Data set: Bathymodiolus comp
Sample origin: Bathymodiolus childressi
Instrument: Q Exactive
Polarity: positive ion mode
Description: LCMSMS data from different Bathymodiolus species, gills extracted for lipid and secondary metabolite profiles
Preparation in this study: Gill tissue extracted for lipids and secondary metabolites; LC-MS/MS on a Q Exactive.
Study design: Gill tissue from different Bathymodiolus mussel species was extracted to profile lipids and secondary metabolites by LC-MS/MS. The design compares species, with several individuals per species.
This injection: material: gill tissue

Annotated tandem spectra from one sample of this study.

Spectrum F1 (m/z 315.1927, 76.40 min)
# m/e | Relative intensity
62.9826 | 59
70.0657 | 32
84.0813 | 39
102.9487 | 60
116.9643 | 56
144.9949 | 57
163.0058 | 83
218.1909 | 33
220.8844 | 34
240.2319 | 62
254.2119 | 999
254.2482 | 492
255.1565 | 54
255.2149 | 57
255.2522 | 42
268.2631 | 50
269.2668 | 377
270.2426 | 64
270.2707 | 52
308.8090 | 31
Not annotated.

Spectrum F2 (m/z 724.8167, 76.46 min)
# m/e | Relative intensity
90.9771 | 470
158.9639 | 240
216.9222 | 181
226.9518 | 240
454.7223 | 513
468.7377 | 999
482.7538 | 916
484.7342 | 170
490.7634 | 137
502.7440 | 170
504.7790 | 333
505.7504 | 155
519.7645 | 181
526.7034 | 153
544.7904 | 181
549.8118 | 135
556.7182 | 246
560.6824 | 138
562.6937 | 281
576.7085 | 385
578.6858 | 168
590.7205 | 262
Unassigned.

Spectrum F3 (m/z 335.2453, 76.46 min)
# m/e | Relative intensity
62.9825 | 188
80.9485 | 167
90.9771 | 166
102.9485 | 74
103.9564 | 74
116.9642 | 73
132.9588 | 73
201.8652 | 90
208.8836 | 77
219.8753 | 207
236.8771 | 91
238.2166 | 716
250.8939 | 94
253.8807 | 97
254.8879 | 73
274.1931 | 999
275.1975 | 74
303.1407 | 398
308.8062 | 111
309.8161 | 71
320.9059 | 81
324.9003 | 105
Unknown.

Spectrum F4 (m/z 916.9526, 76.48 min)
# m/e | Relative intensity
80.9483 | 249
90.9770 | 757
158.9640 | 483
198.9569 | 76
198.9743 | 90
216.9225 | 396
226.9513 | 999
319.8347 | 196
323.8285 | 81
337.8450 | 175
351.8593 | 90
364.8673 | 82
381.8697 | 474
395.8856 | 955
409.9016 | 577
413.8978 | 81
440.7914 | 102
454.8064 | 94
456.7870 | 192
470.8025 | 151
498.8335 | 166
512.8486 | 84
Not annotated.

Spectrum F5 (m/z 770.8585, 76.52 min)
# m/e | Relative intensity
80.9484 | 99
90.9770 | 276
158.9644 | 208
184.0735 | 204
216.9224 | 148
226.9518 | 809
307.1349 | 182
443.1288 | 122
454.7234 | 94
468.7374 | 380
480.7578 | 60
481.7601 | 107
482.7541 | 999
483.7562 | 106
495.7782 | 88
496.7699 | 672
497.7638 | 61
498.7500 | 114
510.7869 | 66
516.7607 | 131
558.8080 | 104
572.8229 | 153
Unassigned.

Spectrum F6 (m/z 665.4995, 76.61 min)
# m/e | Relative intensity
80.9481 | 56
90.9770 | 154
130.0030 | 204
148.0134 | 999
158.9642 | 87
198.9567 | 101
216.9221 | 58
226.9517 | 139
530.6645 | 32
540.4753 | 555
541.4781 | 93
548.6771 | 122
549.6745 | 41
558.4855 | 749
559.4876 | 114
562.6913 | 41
Not annotated.

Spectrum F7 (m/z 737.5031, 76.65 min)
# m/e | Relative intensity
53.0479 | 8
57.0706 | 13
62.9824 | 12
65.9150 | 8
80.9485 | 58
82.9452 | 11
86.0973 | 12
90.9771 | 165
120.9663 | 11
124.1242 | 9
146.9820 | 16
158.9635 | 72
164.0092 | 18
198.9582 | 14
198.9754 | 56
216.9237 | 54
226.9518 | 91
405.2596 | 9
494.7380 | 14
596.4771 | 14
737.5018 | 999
No confident match or formula.

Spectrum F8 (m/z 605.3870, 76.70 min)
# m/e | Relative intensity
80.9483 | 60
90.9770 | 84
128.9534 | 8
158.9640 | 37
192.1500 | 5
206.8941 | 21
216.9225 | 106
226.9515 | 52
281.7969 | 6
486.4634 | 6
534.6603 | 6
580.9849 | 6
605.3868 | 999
No confident match or formula.

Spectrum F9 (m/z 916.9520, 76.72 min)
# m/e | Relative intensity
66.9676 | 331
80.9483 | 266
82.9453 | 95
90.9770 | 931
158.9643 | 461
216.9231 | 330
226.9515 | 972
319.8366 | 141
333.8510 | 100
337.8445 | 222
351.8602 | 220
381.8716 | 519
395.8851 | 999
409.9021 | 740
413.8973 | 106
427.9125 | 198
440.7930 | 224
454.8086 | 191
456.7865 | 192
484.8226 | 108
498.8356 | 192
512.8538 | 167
No confident match or formula.

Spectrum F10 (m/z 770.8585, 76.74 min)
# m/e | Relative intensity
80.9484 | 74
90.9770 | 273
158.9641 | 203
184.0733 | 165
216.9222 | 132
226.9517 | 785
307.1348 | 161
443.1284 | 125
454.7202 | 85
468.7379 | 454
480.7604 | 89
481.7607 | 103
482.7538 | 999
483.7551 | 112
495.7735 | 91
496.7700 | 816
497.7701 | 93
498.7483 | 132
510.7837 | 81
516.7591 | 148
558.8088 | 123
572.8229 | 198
Unknown.

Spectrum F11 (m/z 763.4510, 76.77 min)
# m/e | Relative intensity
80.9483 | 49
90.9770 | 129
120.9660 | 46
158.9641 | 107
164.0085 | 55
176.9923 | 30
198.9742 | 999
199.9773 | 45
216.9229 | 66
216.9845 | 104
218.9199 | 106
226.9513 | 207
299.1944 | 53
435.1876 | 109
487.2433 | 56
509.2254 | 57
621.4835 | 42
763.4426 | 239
Unassigned.

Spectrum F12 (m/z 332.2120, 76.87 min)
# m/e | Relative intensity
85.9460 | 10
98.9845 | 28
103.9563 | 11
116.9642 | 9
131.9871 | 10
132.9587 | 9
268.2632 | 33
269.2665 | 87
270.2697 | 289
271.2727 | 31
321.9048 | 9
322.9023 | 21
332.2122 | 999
Unknown.

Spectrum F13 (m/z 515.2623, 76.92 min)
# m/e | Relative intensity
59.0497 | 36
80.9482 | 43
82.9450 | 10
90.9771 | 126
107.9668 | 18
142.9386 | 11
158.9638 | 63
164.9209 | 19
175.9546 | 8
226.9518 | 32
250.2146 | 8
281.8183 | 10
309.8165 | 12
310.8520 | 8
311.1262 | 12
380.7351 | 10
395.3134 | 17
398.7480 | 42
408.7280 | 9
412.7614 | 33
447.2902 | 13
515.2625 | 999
No confident match or formula.

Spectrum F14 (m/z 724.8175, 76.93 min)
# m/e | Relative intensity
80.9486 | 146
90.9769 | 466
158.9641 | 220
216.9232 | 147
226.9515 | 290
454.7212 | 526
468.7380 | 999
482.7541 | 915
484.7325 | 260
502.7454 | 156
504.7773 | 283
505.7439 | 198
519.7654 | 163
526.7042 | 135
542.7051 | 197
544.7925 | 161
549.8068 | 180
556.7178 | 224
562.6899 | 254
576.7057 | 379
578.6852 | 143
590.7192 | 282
Unassigned.

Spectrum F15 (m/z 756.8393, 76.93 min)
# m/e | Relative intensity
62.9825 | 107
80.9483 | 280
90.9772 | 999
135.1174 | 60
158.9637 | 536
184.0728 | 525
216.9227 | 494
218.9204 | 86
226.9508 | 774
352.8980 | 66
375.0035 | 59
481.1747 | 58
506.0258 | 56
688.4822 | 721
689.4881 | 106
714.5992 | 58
Unassigned.

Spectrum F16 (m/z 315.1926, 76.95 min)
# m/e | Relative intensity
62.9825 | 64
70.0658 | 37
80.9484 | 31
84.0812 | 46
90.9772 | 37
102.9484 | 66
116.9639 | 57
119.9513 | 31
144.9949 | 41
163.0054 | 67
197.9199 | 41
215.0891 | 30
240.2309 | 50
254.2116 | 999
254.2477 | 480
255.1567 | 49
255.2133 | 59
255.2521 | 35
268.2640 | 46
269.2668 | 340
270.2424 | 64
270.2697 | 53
Unassigned.

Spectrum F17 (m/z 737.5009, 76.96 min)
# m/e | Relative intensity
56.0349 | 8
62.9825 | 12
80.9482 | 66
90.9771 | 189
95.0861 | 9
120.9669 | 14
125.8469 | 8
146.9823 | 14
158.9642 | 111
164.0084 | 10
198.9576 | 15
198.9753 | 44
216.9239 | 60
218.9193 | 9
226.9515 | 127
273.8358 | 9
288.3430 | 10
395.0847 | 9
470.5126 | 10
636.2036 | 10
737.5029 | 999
No confident match or formula.

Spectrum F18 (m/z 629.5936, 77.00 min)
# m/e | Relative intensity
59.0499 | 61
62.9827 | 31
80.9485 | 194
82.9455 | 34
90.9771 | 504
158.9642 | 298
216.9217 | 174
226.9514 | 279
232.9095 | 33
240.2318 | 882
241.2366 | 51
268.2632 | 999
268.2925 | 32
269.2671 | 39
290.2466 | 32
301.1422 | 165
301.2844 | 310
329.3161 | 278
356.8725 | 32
Unassigned.

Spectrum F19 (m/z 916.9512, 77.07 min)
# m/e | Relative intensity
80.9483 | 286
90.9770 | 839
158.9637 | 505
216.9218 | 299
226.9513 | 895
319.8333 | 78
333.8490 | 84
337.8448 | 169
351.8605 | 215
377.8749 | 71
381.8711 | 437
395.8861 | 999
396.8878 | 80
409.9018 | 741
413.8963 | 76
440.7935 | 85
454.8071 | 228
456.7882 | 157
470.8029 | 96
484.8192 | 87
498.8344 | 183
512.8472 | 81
Not annotated.

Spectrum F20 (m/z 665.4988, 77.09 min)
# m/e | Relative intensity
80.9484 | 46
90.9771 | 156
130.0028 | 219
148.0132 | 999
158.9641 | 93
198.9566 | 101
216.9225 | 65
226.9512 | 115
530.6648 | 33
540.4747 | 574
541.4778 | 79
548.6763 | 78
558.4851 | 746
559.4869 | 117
No annotation.

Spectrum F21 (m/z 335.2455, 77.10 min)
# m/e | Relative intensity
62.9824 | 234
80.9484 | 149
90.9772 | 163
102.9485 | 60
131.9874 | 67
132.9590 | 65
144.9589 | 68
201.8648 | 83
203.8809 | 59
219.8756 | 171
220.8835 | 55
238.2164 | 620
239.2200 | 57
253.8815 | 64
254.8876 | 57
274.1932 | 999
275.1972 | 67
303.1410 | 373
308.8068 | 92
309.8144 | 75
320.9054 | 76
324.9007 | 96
Unknown.

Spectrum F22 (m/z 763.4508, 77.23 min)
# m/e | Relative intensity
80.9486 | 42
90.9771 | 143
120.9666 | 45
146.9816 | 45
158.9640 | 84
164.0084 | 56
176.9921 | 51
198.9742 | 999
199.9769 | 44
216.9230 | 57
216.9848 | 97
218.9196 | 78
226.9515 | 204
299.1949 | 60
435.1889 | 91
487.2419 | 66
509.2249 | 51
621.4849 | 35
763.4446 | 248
No confident match or formula.

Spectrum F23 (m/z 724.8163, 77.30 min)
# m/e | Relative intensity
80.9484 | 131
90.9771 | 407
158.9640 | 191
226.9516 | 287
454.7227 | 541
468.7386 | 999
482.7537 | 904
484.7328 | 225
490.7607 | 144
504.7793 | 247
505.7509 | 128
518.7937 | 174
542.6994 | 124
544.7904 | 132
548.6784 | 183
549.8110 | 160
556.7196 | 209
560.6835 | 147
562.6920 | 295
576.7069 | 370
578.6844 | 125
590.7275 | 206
No confident match or formula.

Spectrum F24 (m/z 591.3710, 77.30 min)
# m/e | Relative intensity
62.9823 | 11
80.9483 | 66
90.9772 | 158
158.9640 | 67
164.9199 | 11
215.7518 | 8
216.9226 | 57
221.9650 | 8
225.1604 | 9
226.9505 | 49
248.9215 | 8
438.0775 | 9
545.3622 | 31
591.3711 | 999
No annotation.

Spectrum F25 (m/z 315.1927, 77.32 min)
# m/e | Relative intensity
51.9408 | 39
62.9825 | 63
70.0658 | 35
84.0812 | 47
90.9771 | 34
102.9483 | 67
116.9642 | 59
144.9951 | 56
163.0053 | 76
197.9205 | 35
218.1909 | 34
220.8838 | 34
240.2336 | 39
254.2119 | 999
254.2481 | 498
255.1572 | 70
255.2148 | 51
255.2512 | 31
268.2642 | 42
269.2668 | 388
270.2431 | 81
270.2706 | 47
Not annotated.

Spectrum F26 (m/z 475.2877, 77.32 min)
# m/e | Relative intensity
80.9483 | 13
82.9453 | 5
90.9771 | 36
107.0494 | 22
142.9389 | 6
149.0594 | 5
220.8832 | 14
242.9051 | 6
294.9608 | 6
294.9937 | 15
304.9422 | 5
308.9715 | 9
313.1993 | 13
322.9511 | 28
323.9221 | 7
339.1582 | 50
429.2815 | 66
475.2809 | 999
Unknown.

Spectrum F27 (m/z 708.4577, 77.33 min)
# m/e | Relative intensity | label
80.9484 | 321 | 
82.9455 | 78 | 
83.0856 | 51 | C6H11+
90.9771 | 829 | 
109.1012 | 66 | C8H13+
120.9663 | 772 | 
158.9643 | 452 | 
164.0080 | 999 | 
198.9574 | 68 | 
216.9230 | 262 | 
218.9192 | 88 | 
226.9509 | 491 | 
232.9073 | 86 | 
300.8947 | 120 | 
312.3542 | 55 | 
411.1909 | 76 | 
435.1897 | 63 | 
545.4567 | 516 | C35H61O4+ (loss of C4H6NO4P)
546.4666 | 73 | 
551.2507 | 64 | 
567.4387 | 707 | 
708.4640 | 819 | precursor
[M+H]+ of PE 34:6, C39H66NO8P (rule-based lipid annotation).
